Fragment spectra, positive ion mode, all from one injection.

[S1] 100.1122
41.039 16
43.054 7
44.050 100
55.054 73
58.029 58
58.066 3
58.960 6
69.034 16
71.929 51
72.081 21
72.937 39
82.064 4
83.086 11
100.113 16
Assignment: Likely formula C6H13N ([M+H]+, ion C6H14N+).
Candidates for C6H13N [M+H]+, with the chance of each: CC1CCCCN1, p=0.13; Cyclohexylamine, NC1CCCCC1, p=0.06; 2,5-dimethylpyrrolidine, CC1CCC(C)N1, p=0.03; none of these, p=0.78
Annotated peaks: 100.113 C6H14N+ precursor; 83.086 C6H11+; 72.081 C4H10N+; 55.054 C4H7+; 44.050 C2H6N+; 43.054 C3H7+; 41.039 C3H5+

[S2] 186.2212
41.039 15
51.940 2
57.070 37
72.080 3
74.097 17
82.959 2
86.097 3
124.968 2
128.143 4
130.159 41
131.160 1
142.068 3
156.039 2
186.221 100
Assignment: Composition C12H28N+; not identified further. Likely class: Organonitrogen compounds.
Annotated peaks: 186.221 C12H28N+ precursor; 130.159 C8H20N+; 128.143 C8H18N+; 86.097 C5H12N+; 74.097 C4H12N+; 72.080 C4H10N+; 57.070 C4H9+; 41.039 C3H5+

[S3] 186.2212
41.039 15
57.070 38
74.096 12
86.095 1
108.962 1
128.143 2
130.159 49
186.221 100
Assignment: Composition C12H28N+; not identified further. Likely class: Organonitrogen compounds.
Annotated peaks: 186.221 C12H28N+ precursor; 130.159 C8H20N+; 74.096 C4H12N+; 57.070 C4H9+; 41.039 C3H5+

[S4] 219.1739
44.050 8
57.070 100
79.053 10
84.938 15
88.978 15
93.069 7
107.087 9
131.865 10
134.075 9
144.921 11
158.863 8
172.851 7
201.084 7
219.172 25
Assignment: Composition C15H23O+; not identified further.
Annotated peaks: 219.172 C15H23O+ precursor; 93.069 C7H9+; 57.070 C4H9+

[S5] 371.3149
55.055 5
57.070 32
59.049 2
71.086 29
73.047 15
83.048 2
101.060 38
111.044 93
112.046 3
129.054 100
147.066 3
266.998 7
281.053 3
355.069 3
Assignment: Likely formula C22H42O4 ([M+H]+, ion C22H43O4+). Likely class: Fatty Acyls.
Candidates for C22H42O4 [M+H]+, with the chance of each: Di(2-ethylhexyl) adipate, CCCCC(CC)COC(=O)CCCCC(=O)OCC(CC)CCCC, p=0.30; Dioctyl adipate, CCCCCCCCOC(=O)CCCCC(=O)OCCCCCCCC, p=0.30; bis(6-methylheptyl) hexanedioate, CC(C)CCCCCOC(=O)CCCCC(=O)OCCCCCC(C)C, p=0.03; none of these, p=0.37
Annotated peaks: 129.054 C6H9O3+; 111.044 C6H7O2+; 101.060 C5H9O2+; 71.086 C5H11+; 57.070 C4H9+; 55.055 C4H7+

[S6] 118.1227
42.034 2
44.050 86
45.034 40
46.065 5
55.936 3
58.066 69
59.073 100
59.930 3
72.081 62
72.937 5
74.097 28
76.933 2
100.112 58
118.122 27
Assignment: Composition C6H16NO+; not identified further. Likely class: Organonitrogen compounds.
Annotated peaks: 118.122 C6H16NO+ precursor; 100.112 C6H14N+; 74.097 C4H12N+; 72.081 C4H10N+; 58.066 C3H8N+; 46.065 C2H8N+; 45.034 C2H5O+; 44.050 C2H6N+

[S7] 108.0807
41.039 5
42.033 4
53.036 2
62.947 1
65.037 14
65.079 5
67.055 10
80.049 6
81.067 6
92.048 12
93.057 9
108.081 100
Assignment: Composition C7H10N+; not identified further. Likely class: Pyridines and derivatives.
Annotated peaks: 108.081 C7H10N+ precursor; 93.057 C6H7N+•; 80.049 C5H6N+; 67.055 C5H7+; 65.037 C5H5+; 42.033 C2H4N+; 41.039 C3H5+

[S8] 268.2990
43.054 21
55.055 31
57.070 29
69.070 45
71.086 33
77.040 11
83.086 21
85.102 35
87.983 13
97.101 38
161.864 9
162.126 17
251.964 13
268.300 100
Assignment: Composition C18H38N+; not identified further.
Annotated peaks: 268.300 C18H38N+ precursor; 97.101 C7H13+; 83.086 C6H11+; 71.086 C5H11+; 69.070 C5H9+; 57.070 C4H9+; 55.055 C4H7+; 43.054 C3H7+

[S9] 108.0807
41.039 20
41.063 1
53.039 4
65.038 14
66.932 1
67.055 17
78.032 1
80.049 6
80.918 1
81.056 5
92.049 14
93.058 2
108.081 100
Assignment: Composition C7H10N+; not identified further. Likely class: Pyridines and derivatives.
Annotated peaks: 108.081 C7H10N+ precursor; 92.049 C6H6N+; 80.049 C5H6N+; 65.038 C5H5+; 53.039 C4H5+; 41.039 C3H5+

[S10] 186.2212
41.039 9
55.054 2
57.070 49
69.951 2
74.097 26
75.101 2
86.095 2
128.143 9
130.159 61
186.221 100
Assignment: Composition C12H28N+; not identified further. Likely class: Organonitrogen compounds.
Annotated peaks: 186.221 C12H28N+ precursor; 130.159 C8H20N+; 128.143 C8H18N+; 57.070 C4H9+; 41.039 C3H5+

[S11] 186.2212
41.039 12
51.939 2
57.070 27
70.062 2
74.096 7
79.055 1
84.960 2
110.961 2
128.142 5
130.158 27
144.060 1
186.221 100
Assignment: Composition C12H28N+; not identified further. Likely class: Organonitrogen compounds.
Annotated peaks: 186.221 C12H28N+ precursor; 130.158 C8H20N+; 74.096 C4H12N+; 57.070 C4H9+; 41.039 C3H5+

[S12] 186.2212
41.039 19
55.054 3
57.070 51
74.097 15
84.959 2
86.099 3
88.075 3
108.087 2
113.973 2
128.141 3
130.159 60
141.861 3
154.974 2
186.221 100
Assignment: Composition C12H28N+; not identified further. Likely class: Organonitrogen compounds.
Annotated peaks: 186.221 C12H28N+ precursor; 130.159 C8H20N+; 74.097 C4H12N+; 57.070 C4H9+; 55.054 C4H7+; 41.039 C3H5+

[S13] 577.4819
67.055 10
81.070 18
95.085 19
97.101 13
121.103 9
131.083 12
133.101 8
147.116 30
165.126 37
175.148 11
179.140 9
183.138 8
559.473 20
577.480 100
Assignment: Best ion formula, uncertain: C36H65O5+.
Annotated peaks: 577.480 C36H65O5+ precursor; 559.473 C36H63O4+; 183.138 C11H19O2+; 175.148 C13H19+; 165.126 C11H17O+; 147.116 C11H15+; 133.101 C10H13+; 97.101 C7H13+; 95.085 C7H11+; 81.070 C6H9+; 67.055 C5H7+

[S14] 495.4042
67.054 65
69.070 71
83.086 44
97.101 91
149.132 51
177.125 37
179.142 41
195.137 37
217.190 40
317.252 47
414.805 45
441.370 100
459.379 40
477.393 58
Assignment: Best ion formula, uncertain: C30H55O5+.
Annotated peaks: 477.393 C30H53O4+; 459.379 C30H51O3+; 441.370 C30H49O2+; 195.137 C12H19O2+; 179.142 C12H19O+; 149.132 C11H17+; 97.101 C7H13+; 83.086 C6H11+; 69.070 C5H9+; 67.054 C5H7+

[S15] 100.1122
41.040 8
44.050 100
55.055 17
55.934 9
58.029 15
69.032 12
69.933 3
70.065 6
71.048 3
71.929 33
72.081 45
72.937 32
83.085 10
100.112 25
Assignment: Likely formula C6H13N ([M+H]+, ion C6H14N+).
Candidates for C6H13N [M+H]+, with the chance of each: CC1CCCCN1, p=0.13; Cyclohexylamine, NC1CCCCC1, p=0.06; 2,5-dimethylpyrrolidine, CC1CCC(C)N1, p=0.03; none of these, p=0.78
Annotated peaks: 100.112 C6H14N+ precursor; 83.085 C6H11+; 72.081 C4H10N+; 70.065 C4H8N+; 55.055 C4H7+; 44.050 C2H6N+

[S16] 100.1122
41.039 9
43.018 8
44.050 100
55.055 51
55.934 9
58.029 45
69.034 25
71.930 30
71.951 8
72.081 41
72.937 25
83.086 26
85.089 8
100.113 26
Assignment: Likely formula C6H13N ([M+H]+, ion C6H14N+).
Candidates for C6H13N [M+H]+, with the chance of each: CC1CCCCN1, p=0.13; Cyclohexylamine, NC1CCCCC1, p=0.06; 2,5-dimethylpyrrolidine, CC1CCC(C)N1, p=0.03; none of these, p=0.78
Annotated peaks: 100.113 C6H14N+ precursor; 83.086 C6H11+; 72.081 C4H10N+; 55.055 C4H7+; 44.050 C2H6N+; 41.039 C3H5+

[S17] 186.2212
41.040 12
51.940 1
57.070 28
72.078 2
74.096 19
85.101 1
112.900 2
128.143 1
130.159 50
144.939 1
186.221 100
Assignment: Composition C12H28N+; not identified further. Likely class: Organonitrogen compounds.
Annotated peaks: 186.221 C12H28N+ precursor; 130.159 C8H20N+; 74.096 C4H12N+; 57.070 C4H9+

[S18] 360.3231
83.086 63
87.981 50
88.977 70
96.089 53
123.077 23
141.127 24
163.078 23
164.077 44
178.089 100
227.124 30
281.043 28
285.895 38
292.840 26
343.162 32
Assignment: Not annotated.

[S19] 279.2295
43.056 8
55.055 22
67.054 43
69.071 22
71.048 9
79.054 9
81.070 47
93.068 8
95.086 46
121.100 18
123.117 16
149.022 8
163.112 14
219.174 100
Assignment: Composition C18H31O2+; not identified further. Likely class: Fatty Acyls.
Annotated peaks: 219.174 C15H23O+; 163.112 C11H15O+; 123.117 C9H15+; 95.086 C7H11+; 81.070 C6H9+; 79.054 C6H7+; 69.071 C5H9+; 67.054 C5H7+; 55.055 C4H7+

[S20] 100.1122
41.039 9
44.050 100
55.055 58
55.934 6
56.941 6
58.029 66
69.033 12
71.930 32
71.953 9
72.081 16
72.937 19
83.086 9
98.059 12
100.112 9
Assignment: Likely formula C6H13N ([M+H]+, ion C6H14N+).
Candidates for C6H13N [M+H]+, with the chance of each: CC1CCCCN1, p=0.13; Cyclohexylamine, NC1CCCCC1, p=0.06; 2,5-dimethylpyrrolidine, CC1CCC(C)N1, p=0.03; none of these, p=0.78
Annotated peaks: 100.112 C6H14N+ precursor; 83.086 C6H11+; 72.081 C4H10N+; 55.055 C4H7+; 44.050 C2H6N+; 41.039 C3H5+

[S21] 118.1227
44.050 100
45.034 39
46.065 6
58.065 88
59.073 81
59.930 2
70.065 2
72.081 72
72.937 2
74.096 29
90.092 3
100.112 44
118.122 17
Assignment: C6H15NO, seen as [M+H]+. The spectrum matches N,N-Diethylethanolamine, CCN(CC)CCO (MSI level 2). Belongs to Organic nitrogen compounds > Organonitrogen compounds.
Annotated peaks: 118.122 C6H16NO+ precursor; 100.112 C6H14N+; 74.096 C4H12N+; 72.081 C4H10N+; 70.065 C4H8N+; 58.065 C3H8N+; 46.065 C2H8N+; 45.034 C2H5O+; 44.050 C2H6N+

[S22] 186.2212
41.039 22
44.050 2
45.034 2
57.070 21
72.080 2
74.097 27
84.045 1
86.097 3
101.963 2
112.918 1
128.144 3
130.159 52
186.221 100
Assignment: Composition C12H28N+; not identified further. Likely class: Organonitrogen compounds.
Annotated peaks: 186.221 C12H28N+ precursor; 130.159 C8H20N+; 86.097 C5H12N+; 74.097 C4H12N+; 72.080 C4H10N+; 57.070 C4H9+; 41.039 C3H5+

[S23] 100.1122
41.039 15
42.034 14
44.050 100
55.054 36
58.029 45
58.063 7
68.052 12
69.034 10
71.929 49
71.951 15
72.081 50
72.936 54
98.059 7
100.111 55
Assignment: Likely formula C6H13N ([M+H]+, ion C6H14N+).
Candidates for C6H13N [M+H]+, with the chance of each: CC1CCCCN1, p=0.13; Cyclohexylamine, NC1CCCCC1, p=0.06; 2,5-dimethylpyrrolidine, CC1CCC(C)N1, p=0.03; none of these, p=0.78
Annotated peaks: 100.111 C6H14N+ precursor; 72.081 C4H10N+; 55.054 C4H7+; 44.050 C2H6N+; 42.034 C2H4N+; 41.039 C3H5+

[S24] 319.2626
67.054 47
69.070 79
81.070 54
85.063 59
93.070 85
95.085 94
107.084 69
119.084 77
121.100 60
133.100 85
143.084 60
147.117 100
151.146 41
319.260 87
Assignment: Composition C21H35O2+; not identified further.
Annotated peaks: 319.260 C21H35O2+ precursor; 147.117 C11H15+; 133.100 C10H13+; 121.100 C9H13+; 119.084 C9H11+; 107.084 C8H11+; 95.085 C7H11+; 93.070 C7H9+; 81.070 C6H9+; 69.070 C5H9+; 67.054 C5H7+

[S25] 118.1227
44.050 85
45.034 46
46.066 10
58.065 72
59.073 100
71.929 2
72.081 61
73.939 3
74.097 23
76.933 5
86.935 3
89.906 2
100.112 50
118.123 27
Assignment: Composition C6H16NO+; not identified further. Likely class: Organonitrogen compounds.
Annotated peaks: 118.123 C6H16NO+ precursor; 100.112 C6H14N+; 74.097 C4H12N+; 72.081 C4H10N+; 58.065 C3H8N+; 46.066 C2H8N+; 45.034 C2H5O+; 44.050 C2H6N+

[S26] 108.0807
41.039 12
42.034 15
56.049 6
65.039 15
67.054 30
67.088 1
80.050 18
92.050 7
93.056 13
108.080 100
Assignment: [M+H]+ of C7H9N. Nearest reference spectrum 2,6-Dimethylpyridine, Cc1cccc(C)n1; the fit is partial, so an isomer is as likely. (Pyridines and derivatives).
Annotated peaks: 108.080 C7H10N+ precursor; 92.050 C6H6N+; 80.050 C5H6N+; 67.054 C5H7+; 65.039 C5H5+; 42.034 C2H4N+; 41.039 C3H5+

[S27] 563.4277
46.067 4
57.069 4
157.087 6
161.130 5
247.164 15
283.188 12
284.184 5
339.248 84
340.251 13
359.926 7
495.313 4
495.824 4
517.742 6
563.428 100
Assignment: Unassigned.

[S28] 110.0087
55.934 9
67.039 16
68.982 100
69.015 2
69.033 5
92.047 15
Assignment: Unassigned.

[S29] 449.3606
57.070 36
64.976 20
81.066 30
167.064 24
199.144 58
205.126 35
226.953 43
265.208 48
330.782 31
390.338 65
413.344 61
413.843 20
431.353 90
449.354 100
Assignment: Unknown.

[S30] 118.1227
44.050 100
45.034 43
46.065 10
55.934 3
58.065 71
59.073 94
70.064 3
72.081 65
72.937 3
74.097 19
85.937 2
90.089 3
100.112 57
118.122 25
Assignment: Formula C6H15NO, ion [M+H]+. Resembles N,N-Diethylethanolamine (CCN(CC)CCO) but not peak for peak; possibly an isomer. Compound class: Organonitrogen compounds.
Annotated peaks: 118.122 C6H16NO+ precursor; 100.112 C6H14N+; 74.097 C4H12N+; 72.081 C4H10N+; 70.064 C4H8N+; 58.065 C3H8N+; 46.065 C2H8N+; 45.034 C2H5O+; 44.050 C2H6N+

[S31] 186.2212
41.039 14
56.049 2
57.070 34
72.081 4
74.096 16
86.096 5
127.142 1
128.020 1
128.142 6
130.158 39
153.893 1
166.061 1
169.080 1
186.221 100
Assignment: Composition C12H28N+; not identified further. Likely class: Organonitrogen compounds.
Annotated peaks: 186.221 C12H28N+ precursor; 130.158 C8H20N+; 128.142 C8H18N+; 86.096 C5H12N+; 74.096 C4H12N+; 72.081 C4H10N+; 57.070 C4H9+; 41.039 C3H5+

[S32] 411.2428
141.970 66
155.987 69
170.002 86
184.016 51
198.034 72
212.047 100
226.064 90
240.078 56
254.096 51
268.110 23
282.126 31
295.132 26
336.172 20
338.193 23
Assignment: Unassigned.

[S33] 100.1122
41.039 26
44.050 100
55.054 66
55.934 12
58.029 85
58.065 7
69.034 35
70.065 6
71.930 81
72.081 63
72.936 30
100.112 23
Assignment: Likely formula C6H13N ([M+H]+, ion C6H14N+).
Candidates for C6H13N [M+H]+, with the chance of each: CC1CCCCN1, p=0.13; Cyclohexylamine, NC1CCCCC1, p=0.06; 2,5-dimethylpyrrolidine, CC1CCC(C)N1, p=0.03; none of these, p=0.78
Annotated peaks: 100.112 C6H14N+ precursor; 72.081 C4H10N+; 70.065 C4H8N+; 58.065 C3H8N+; 55.054 C4H7+; 44.050 C2H6N+; 41.039 C3H5+

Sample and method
Sample origin: Homo sapiens
MS platform: 6545 Q-TOF LC/MS
Dataset: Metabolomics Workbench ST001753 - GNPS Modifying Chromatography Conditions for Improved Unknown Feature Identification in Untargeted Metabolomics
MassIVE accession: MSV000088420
